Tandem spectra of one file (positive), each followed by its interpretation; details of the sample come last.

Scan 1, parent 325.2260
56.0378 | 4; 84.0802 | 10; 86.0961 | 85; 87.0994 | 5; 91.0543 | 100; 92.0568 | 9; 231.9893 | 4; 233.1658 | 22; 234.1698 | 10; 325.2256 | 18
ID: Level 2: Denatonium | C21H29N2O | [M]+ | CC[N+](CC)(CC(=O)Nc1c(C)cccc1C)Cc1ccccc1. RT 9.1 min.
Annotated peaks: m/z 325.2256 C21H29N2O+ precursor | m/z 233.1658 C14H21N2O+ (C7H8 lost) | m/z 91.0543 C7H7+ benzyl/tropylium | m/z 86.0961 C5H12N+ | m/z 84.0802 C5H10N+

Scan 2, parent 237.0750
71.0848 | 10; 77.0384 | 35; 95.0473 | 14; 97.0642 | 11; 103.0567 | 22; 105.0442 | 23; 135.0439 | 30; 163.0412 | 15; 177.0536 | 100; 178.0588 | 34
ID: Likely formula C12H12O5 ([M+H]+, ion C12H13O5+). RT 9.6 min.
Annotated peaks: m/z 177.0536 C10H9O3+ (C2H4O2 lost) | m/z 135.0439 C8H7O2+ (C4H6O3 lost) | m/z 97.0642 C6H9O+ (C6H4O4 lost) | m/z 77.0384 C6H5+ (C6H8O5 lost)

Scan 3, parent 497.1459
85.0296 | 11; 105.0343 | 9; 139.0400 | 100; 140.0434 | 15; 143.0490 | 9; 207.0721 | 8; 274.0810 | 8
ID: No confident match or formula. RT 9.7 min.

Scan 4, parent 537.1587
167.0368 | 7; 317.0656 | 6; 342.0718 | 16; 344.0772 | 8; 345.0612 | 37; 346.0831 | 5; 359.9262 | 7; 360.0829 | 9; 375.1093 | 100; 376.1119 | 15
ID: Likely formula C25H28O13 ([M+H]+, ion C25H29O13+). RT 9.9 min.
Annotated peaks: m/z 375.1093 C19H19O8+ (C6H10O5 lost) | m/z 345.0612 C17H13O8+ (C8H16O5 lost) | m/z 342.0718 C18H14O7+• | m/z 317.0656 C16H13O7+

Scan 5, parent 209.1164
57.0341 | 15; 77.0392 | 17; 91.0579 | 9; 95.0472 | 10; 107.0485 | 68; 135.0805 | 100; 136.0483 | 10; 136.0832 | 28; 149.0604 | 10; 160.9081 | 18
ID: Likely formula C12H16O3 ([M+H]+, ion C12H17O3+). RT 10.5 min.
Annotated peaks: m/z 149.0604 C9H9O2+ (C3H8O lost) | m/z 135.0805 C9H11O+ (C3H6O2 lost) | m/z 107.0485 C7H7O+ (C5H10O2 lost) | m/z 77.0392 C6H5+ (C6H12O3 lost) | m/z 57.0341 C3H5O+ (C9H12O2 lost)

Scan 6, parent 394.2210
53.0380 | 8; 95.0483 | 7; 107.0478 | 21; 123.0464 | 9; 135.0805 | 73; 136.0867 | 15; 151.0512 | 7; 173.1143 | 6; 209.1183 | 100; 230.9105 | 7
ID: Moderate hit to Bisphenol A bis(2,3-dihydroxypropyl) ether, CC(C)(c1ccc(OCC(O)CO)cc1)c1ccc(OCC(O)CO)cc1; C21H28O6 as [M+NH4]+. The formula is firmer than the structure. RT 10.5 min.
Annotated peaks: m/z 209.1183 C12H17O3+ (C9H15NO3 lost) | m/z 135.0805 C9H11O+ | m/z 107.0478 C7H7O+ | m/z 95.0483 C6H7O+

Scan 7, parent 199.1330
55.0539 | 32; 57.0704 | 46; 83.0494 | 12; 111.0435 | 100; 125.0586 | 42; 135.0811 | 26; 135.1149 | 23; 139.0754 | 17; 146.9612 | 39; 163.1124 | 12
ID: Likely formula C11H18O3 ([M+H]+, ion C11H19O3+). RT 13.0 min.
Annotated peaks: m/z 163.1124 C11H15O+ (2 H2O lost) | m/z 139.0754 C8H11O2+ (C3H8O lost) | m/z 135.0811 C9H11O+ (C2H8O2 lost) | m/z 125.0586 C7H9O2+ (C4H10O lost) | m/z 111.0435 C6H7O2+ (C5H12O lost) | m/z 83.0494 C5H7O+ (C6H12O2 lost) | m/z 57.0704 C4H9+ (C7H10O3 lost) | m/z 55.0539 C4H7+ (C7H12O3 lost)

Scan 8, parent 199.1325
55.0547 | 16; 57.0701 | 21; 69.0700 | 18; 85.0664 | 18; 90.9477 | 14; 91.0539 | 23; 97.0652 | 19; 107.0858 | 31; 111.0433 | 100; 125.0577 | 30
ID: Likely formula C11H18O3 ([M+H]+, ion C11H19O3+). RT 13.0 min.
Annotated peaks: m/z 111.0433 C6H7O2+ (C5H12O lost) | m/z 107.0858 C8H11+ (C3H8O3 lost) | m/z 97.0652 C6H9O+ (C5H10O2 lost) | m/z 91.0539 C7H7+ (C4H12O3 lost) | m/z 69.0700 C5H9+ (C6H10O3 lost) | m/z 57.0701 C4H9+ (C7H10O3 lost) | m/z 55.0547 C4H7+ (C7H12O3 lost)
Chance of each structure for C11H18O3 [M+H]+: CCCCC(O)CC1=CC(C)OC1=O (in silico): 0.05 | 3-hexylidene-4-hydroxy-5-methyloxolan-2-one, CCCCCC=C1C(=O)OC(C)C1O: 0.03 | CC1=C(CCCCC(C)O)COC1=O (in silico): 0.03 | none of these: 0.89

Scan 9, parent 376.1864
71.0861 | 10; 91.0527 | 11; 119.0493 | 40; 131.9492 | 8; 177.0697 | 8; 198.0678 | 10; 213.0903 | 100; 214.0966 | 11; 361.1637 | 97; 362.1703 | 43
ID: Unknown. RT 14.2 min.

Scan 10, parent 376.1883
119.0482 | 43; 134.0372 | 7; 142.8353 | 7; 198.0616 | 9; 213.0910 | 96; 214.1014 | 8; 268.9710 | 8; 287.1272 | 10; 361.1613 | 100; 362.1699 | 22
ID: Not annotated. RT 14.2 min.

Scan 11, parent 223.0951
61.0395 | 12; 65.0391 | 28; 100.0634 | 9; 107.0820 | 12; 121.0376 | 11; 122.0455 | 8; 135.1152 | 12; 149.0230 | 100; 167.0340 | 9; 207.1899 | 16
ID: Likely formula C12H14O4 ([M+H]+, ion C12H15O4+). Class: Benzene and substituted derivatives. RT 14.4 min.
Annotated peaks: m/z 167.0340 C8H7O4+ (C4H8 lost) | m/z 149.0230 C8H5O3+ (C4H10O lost) | m/z 135.1152 C10H15+ (C2O4 lost) | m/z 65.0391 C5H5+ (C7H10O4 lost)
Chance of each structure for C12H14O4 [M+H]+: Monobutyl phthalate, CCCCOC(=O)c1ccccc1C(=O)O: 0.13 | Diethyl phthalate, CCOC(=O)c1ccccc1C(=O)OCC: 0.05 | none of these: 0.82

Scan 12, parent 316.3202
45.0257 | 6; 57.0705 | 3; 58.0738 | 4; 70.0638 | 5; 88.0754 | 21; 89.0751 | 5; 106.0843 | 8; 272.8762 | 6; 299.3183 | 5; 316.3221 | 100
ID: Likely formula C19H41NO2 ([M+H]+, ion C19H42NO2+). RT 14.9 min.
Annotated peaks: m/z 316.3221 C19H42NO2+ precursor | m/z 88.0754 C4H10NO+ | m/z 70.0638 C4H8N+ | m/z 57.0705 C4H9+
Chance of each structure: 2-[2-hydroxyethyl(pentadecyl)amino]ethanol, CCCCCCCCCCCCCCCN(CCO)CCO as [M+H]+: 0.34 | FA 19:0, CCCCCCCCCCCCCCCCCCC(=O)O as [M+NH4]+: 0.14 | Methyl stearate, CCCCCCCCCCCCCCCCCC(=O)OC as [M+NH4]+: 0.11 | none of these: 0.41

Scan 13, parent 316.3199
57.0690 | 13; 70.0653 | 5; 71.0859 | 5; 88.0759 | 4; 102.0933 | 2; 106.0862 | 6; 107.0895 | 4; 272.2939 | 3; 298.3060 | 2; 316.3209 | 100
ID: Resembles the [M+H]+ spectrum of Lauryldiethanolamine (CCCCCCCCCCCCN(CCO)CCO, m/z 274.2741); the precursor differs by +C3H6. Formula C19H41NO2, [M+H]+. Treat the relationship as a lead only. RT 14.9 min.
Annotated peaks: m/z 316.3209 C19H42NO2+ precursor | m/z 272.2939 C17H38NO+ (C2H4O lost) | m/z 106.0862 C4H12NO2+ | m/z 88.0759 C4H10NO+ | m/z 71.0859 C5H11+ | m/z 70.0653 C4H8N+ | m/z 57.0690 C4H9+

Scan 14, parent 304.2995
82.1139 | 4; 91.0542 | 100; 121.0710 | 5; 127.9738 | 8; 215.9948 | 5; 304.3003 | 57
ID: Ion formula C21H38N+; adduct and structure open. RT 15.2 min.
Annotated peaks: m/z 304.3003 C21H38N+ precursor | m/z 91.0542 C7H7+

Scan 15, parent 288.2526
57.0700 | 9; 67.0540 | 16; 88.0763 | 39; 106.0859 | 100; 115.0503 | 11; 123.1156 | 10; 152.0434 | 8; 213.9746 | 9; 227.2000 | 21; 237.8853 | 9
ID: Lauryl diethanolamide, CCCCCCCCCCCC(=O)N(CCO)CCO or a close isomer (C16H33NO3, [M+H]+). RT 16.2 min.
Annotated peaks: m/z 227.2000 C14H27O2+ (C2H7NO lost) | m/z 123.1156 C9H15+ (C7H19NO3 lost) | m/z 106.0859 C4H12NO2+ (C12H22O lost) | m/z 88.0763 C4H10NO+ | m/z 67.0540 C5H7+ | m/z 57.0700 C4H9+
Chance of each structure for C16H33NO3 [M+H]+: Lauryl diethanolamide, CCCCCCCCCCCC(=O)N(CCO)CCO: 0.15 | none of these: 0.85

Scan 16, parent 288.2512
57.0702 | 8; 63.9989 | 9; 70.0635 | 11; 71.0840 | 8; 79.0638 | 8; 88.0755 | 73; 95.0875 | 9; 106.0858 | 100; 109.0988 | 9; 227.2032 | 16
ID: [M+H]+, C16H33NO3, C(CCCCCCCCCC)C(=O)N(CCO)CCO, Lauryl diethanolamide [level 2] Chain isomers are possible. RT 16.2 min.
Annotated peaks: m/z 106.0858 C4H12NO2+ (C12H22O lost) | m/z 88.0755 C4H10NO+ | m/z 57.0702 C4H9+

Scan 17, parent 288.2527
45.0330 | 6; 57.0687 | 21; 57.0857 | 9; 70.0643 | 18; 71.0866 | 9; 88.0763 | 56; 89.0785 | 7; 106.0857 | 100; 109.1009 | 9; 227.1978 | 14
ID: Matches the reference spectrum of Lauryl diethanolamide. Formula C16H33NO3, ion [M+H]+, structure C(CCCCCCCCC)CC(=O)N(CCO)CCO. The spectrum does not place double bonds or branches. RT 16.2 min.
Annotated peaks: m/z 109.1009 C8H13+ (C8H21NO3 lost) | m/z 106.0857 C4H12NO2+ (C12H22O lost) | m/z 88.0763 C4H10NO+ | m/z 71.0866 C5H11+ | m/z 70.0643 C4H8N+ | m/z 57.0687 C4H9+

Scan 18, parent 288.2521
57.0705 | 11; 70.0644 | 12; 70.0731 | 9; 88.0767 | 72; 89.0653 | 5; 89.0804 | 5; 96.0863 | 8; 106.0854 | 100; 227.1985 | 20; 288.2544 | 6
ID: [M+H]+ of Lauryl diethanolamide (C16H33NO3); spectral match. CCCCCCCCCCCC(=O)N(CCO)CCO Branching and double-bond position are not determined by this spectrum. RT 16.3 min.
Annotated peaks: m/z 288.2544 C16H34NO3+ precursor | m/z 227.1985 C14H27O2+ (C2H7NO lost) | m/z 106.0854 C4H12NO2+ (C12H22O lost) | m/z 88.0767 C4H10NO+ | m/z 70.0644 C4H8N+ | m/z 57.0705 C4H9+

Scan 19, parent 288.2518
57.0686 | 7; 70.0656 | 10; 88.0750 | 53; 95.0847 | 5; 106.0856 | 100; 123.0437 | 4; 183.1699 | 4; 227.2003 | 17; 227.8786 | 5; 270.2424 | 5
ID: Neutral formula C16H33NO3 ([M+H]+); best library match Lauryl diethanolamide, SMILES CCCCCCCCCCCC(=O)N(CCO)CCO. Chain, branch and double-bond positions are not determined. RT 16.3 min.
Annotated peaks: m/z 270.2424 C16H32NO2+ (H2O lost) | m/z 227.2003 C14H27O2+ (C2H7NO lost) | m/z 106.0856 C4H12NO2+ (C12H22O lost) | m/z 95.0847 C7H11+ (C9H23NO3 lost) | m/z 88.0750 C4H10NO+ | m/z 70.0656 C4H8N+ | m/z 57.0686 C4H9+

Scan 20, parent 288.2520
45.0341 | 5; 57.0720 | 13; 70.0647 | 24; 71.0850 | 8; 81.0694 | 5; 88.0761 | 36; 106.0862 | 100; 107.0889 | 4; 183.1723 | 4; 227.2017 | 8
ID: Level 2: Lauryl diethanolamide | C16H33NO3 | [M+H]+ | C(O)CN(CCO)C(=O)CCCCCCCCCCC Chain, branch and double-bond positions are not determined. RT 16.3 min.
Annotated peaks: m/z 227.2017 C14H27O2+ (C2H7NO lost) | m/z 106.0862 C4H12NO2+ (C12H22O lost) | m/z 88.0761 C4H10NO+ | m/z 81.0694 C6H9+ | m/z 71.0850 C5H11+ | m/z 70.0647 C4H8N+

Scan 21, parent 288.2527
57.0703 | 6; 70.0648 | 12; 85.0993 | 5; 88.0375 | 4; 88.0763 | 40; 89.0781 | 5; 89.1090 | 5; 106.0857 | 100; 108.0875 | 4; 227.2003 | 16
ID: C16H33NO3, seen as [M+H]+. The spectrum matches Lauryl diethanolamide, CCCCCCCCCCCC(=O)N(CCO)CCO (MSI level 2). Branching and double-bond position are not determined by this spectrum. RT 16.3 min.
Annotated peaks: m/z 227.2003 C14H27O2+ (C2H7NO lost) | m/z 106.0857 C4H12NO2+ (C12H22O lost) | m/z 88.0763 C4H10NO+ | m/z 70.0648 C4H8N+ | m/z 57.0703 C4H9+

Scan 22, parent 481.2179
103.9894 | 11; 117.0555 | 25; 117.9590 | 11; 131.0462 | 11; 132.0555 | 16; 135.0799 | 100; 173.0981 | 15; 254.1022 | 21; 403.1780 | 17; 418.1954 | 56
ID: No confident match or formula. RT 16.4 min.

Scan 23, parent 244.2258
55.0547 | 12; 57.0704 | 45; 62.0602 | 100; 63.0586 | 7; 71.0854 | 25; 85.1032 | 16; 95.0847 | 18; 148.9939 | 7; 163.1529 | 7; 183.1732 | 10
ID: Fragments are those of a N-acylethanolamine. Mass fits NAE 12:0, C14H29NO2, as [M+H]+. RT 16.6 min.
Annotated peaks: m/z 183.1732 C12H23O+ (C2H7NO lost) | m/z 95.0847 C7H11+ (C7H19NO2 lost) | m/z 71.0854 C5H11+ (C9H19NO2 lost) | m/z 62.0602 C2H8NO+ (C12H22O lost) | m/z 57.0704 C4H9+ (C10H21NO2 lost) | m/z 55.0547 C4H7+ (C10H23NO2 lost)

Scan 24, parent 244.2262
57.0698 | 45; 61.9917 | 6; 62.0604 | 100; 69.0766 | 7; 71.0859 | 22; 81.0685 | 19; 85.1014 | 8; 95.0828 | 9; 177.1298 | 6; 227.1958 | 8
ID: [M+H]+ of NAE 12:0, C14H29NO2 (rule-based lipid annotation). RT 16.6 min.
Annotated peaks: m/z 85.1014 C6H13+ (C8H17NO2 lost) | m/z 81.0685 C6H9+ (C8H21NO2 lost) | m/z 71.0859 C5H11+ (C9H19NO2 lost) | m/z 62.0604 C2H8NO+ (C12H22O lost) | m/z 57.0698 C4H9+ (C10H21NO2 lost)

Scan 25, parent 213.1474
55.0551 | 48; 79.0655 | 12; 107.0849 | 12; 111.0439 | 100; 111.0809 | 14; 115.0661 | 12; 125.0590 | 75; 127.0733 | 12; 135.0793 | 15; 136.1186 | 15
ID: Ion formula C12H21O3+; adduct and structure open. RT 16.6 min.
Annotated peaks: m/z 135.0793 C9H11O+ (C3H10O2 lost) | m/z 125.0590 C7H9O2+ (C5H12O lost) | m/z 111.0809 C7H11O+ (C5H10O2 lost) | m/z 111.0439 C6H7O2+ (C6H14O lost) | m/z 107.0849 C8H11+ (C4H10O3 lost) | m/z 55.0551 C4H7+ (C8H14O3 lost)

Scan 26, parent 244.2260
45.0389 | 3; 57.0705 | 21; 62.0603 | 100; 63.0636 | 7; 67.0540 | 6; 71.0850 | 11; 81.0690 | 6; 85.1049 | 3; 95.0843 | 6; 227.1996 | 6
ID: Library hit: N-lauroylethanolamine; C14H29NO2; [M+H]+; CCCCCCCCCCCC(=O)NCCO. Chain, branch and double-bond positions are not determined. RT 16.7 min.
Annotated peaks: m/z 227.1996 C14H27O2+ (NH3 lost) | m/z 95.0843 C7H11+ (C7H19NO2 lost) | m/z 81.0690 C6H9+ (C8H21NO2 lost) | m/z 71.0850 C5H11+ (C9H19NO2 lost) | m/z 67.0540 C5H7+ (C9H23NO2 lost) | m/z 62.0603 C2H8NO+ (C12H22O lost) | m/z 57.0705 C4H9+ (C10H21NO2 lost)

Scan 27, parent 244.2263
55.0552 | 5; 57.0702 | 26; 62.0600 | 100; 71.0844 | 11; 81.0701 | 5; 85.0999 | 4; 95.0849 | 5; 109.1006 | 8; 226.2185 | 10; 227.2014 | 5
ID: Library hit: N-lauroylethanolamine; C14H29NO2; [M+H]+; CCCCCCCCCCCC(=O)NCCO. Branching and double-bond position are not determined by this spectrum. RT 16.7 min.
Annotated peaks: m/z 227.2014 C14H27O2+ (NH3 lost) | m/z 109.1006 C8H13+ (C6H17NO2 lost) | m/z 95.0849 C7H11+ (C7H19NO2 lost) | m/z 81.0701 C6H9+ (C8H21NO2 lost) | m/z 71.0844 C5H11+ (C9H19NO2 lost) | m/z 62.0600 C2H8NO+ (C12H22O lost) | m/z 57.0702 C4H9+ (C10H21NO2 lost) | m/z 55.0552 C4H7+ (C10H23NO2 lost)

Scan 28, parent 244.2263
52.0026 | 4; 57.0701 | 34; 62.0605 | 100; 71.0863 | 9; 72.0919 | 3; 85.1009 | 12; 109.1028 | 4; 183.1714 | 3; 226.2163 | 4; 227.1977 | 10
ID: Level 2: N-lauroylethanolamine | C14H29NO2 | [M+H]+ | C(CCCCCCC)CCCC(=O)NCCO Branching and double-bond position are not determined by this spectrum. RT 16.7 min.
Annotated peaks: m/z 226.2163 C14H28NO+ (H2O lost) | m/z 71.0863 C5H11+ (C9H19NO2 lost) | m/z 62.0605 C2H8NO+ (C12H22O lost) | m/z 57.0701 C4H9+ (C10H21NO2 lost)

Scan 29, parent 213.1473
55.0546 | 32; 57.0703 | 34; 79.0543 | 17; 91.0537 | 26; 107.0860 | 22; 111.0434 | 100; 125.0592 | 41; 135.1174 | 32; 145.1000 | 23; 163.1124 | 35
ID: Ion formula C12H21O3+; adduct and structure open. RT 16.7 min.
Annotated peaks: m/z 163.1124 C11H15O+ (CH6O2 lost) | m/z 145.1000 C11H13+ (CH8O3 lost) | m/z 135.1174 C10H15+ (C2H6O3 lost) | m/z 125.0592 C7H9O2+ (C5H12O lost) | m/z 111.0434 C6H7O2+ (C6H14O lost) | m/z 107.0860 C8H11+ (C4H10O3 lost) | m/z 91.0537 C7H7+ (C5H14O3 lost) | m/z 79.0543 C6H7+ (C6H14O3 lost) | m/z 57.0703 C4H9+ (C8H12O3 lost) | m/z 55.0546 C4H7+ (C8H14O3 lost)

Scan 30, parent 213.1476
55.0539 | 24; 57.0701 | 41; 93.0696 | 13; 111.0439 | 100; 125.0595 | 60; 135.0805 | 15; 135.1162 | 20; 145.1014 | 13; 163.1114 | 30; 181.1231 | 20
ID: Likely formula C12H20O3 ([M+H]+, ion C12H21O3+). RT 16.7 min.
Annotated peaks: m/z 181.1231 C11H17O2+ (CH4O lost) | m/z 163.1114 C11H15O+ (CH6O2 lost) | m/z 145.1014 C11H13+ (CH8O3 lost) | m/z 135.1162 C10H15+ (C2H6O3 lost) | m/z 135.0805 C9H11O+ (C3H10O2 lost) | m/z 125.0595 C7H9O2+ (C5H12O lost) | m/z 111.0439 C6H7O2+ (C6H14O lost) | m/z 93.0696 C7H9+ (C5H12O3 lost) | m/z 57.0701 C4H9+ (C8H12O3 lost) | m/z 55.0539 C4H7+ (C8H14O3 lost)

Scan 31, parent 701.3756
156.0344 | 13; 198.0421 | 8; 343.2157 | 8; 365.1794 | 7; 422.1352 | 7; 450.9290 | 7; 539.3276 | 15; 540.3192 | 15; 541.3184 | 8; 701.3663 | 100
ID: Unknown. RT 17.1 min.

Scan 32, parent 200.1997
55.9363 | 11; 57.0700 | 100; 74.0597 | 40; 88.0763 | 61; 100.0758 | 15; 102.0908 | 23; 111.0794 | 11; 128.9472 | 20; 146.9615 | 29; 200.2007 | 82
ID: Likely formula C12H25NO ([M+H]+, ion C12H26NO+). RT 17.7 min.
Annotated peaks: m/z 200.2007 C12H26NO+ precursor | m/z 102.0908 C5H12NO+ (C7H14 lost) | m/z 100.0758 C5H10NO+ (C7H16 lost) | m/z 88.0763 C4H10NO+ (C8H16 lost) | m/z 74.0597 C3H8NO+ (C9H18 lost) | m/z 57.0700 C4H9+ (C8H17NO lost)
Chance of each structure for C12H25NO [M+H]+: Dodecanamide, CCCCCCCCCCCC(N)=O: 0.47 | none of these: 0.53

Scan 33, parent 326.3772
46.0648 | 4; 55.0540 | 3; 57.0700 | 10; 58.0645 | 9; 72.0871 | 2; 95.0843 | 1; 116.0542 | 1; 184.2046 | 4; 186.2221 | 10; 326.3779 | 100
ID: Didecyl-dimethylammonium, CCCCCCCCCC[N+](C)(C)CCCCCCCCCC or a close isomer (C22H48N, [M]+). RT 18.0 min.
Annotated peaks: m/z 326.3779 C22H48N+ precursor | m/z 186.2221 C12H28N+ (C10H20 lost) | m/z 184.2046 C12H26N+ (C10H22 lost) | m/z 58.0645 C3H8N+ | m/z 57.0700 C4H9+ | m/z 55.0540 C4H7+ | m/z 46.0648 C2H8N+
Chance of each structure for C22H48N [M]+: Didecyl-dimethylammonium, CCCCCCCCCC[N+](C)(C)CCCCCCCCCC: 0.92 | none of these: 0.08

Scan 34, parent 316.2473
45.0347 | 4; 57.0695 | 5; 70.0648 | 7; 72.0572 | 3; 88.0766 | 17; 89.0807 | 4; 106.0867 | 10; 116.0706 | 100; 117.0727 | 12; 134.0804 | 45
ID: Ion formula C17H34NO4+; adduct and structure open. Class: Fatty Acyls. RT 18.9 min.
Annotated peaks: m/z 134.0804 C5H12NO3+ (C12H22O lost) | m/z 116.0706 C5H10NO2+ | m/z 106.0867 C4H12NO2+ | m/z 88.0766 C4H10NO+ | m/z 70.0648 C4H8N+ | m/z 57.0695 C4H9+

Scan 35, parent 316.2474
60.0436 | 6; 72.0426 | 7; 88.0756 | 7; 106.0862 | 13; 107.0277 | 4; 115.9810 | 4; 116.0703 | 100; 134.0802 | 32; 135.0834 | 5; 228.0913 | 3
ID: Ion formula C17H34NO4+; adduct and structure open. RT 18.9 min.
Annotated peaks: m/z 134.0802 C5H12NO3+ (C12H22O lost) | m/z 116.0703 C5H10NO2+ | m/z 106.0862 C4H12NO2+ | m/z 88.0756 C4H10NO+ | m/z 60.0436 C2H6NO+

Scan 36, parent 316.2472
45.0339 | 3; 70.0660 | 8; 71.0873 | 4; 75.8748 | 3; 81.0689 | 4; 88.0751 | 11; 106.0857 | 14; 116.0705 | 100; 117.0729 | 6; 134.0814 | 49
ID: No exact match. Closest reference: Lauric isopropanolamide, CCCCCCCCCCCC(=O)NCC(C)O ([M+H]+ 258.2428), shifted by +58.0055 (+C2H2O2). That gives C17H33NO4 ([M+H]+). The link is tentative. RT 18.9 min.
Annotated peaks: m/z 134.0814 C5H12NO3+ (C12H22O lost) | m/z 116.0705 C5H10NO2+ | m/z 81.0689 C6H9+

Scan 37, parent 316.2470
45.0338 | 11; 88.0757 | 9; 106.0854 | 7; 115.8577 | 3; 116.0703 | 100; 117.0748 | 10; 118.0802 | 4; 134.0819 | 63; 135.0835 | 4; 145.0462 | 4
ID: Ion formula C17H34NO4+; adduct and structure open. RT 18.9 min.
Annotated peaks: m/z 134.0819 C5H12NO3+ (C12H22O lost) | m/z 116.0703 C5H10NO2+ | m/z 106.0854 C4H12NO2+ | m/z 88.0757 C4H10NO+ | m/z 45.0338 C2H5O+

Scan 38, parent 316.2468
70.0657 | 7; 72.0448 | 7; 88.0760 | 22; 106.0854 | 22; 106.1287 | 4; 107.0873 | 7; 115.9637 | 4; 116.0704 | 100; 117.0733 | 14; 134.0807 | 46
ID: Ion formula C17H34NO4+; adduct and structure open. RT 18.9 min.
Annotated peaks: m/z 134.0807 C5H12NO3+ (C12H22O lost) | m/z 116.0704 C5H10NO2+ | m/z 106.0854 C4H12NO2+ | m/z 88.0760 C4H10NO+ | m/z 72.0448 C3H6NO+ | m/z 70.0657 C4H8N+

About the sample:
Species: Nepenthes x ventrata
MS platform: Bruker Daltonics maXis series
Study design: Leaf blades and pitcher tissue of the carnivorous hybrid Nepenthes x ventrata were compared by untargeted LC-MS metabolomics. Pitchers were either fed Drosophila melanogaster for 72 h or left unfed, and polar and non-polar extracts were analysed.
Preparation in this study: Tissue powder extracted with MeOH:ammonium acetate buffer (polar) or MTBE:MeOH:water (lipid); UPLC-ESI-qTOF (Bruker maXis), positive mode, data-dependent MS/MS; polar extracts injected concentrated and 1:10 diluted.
Run details: treatment: untreated (no prey); extract: polar (methanol buffer); material: pitcher tissue; method: concentrated injection, positive mode; time: 72 h
Title: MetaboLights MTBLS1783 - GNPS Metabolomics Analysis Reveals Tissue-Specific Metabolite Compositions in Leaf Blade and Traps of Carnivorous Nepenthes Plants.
Keywords: GNPS Metabolomics MetaboLights
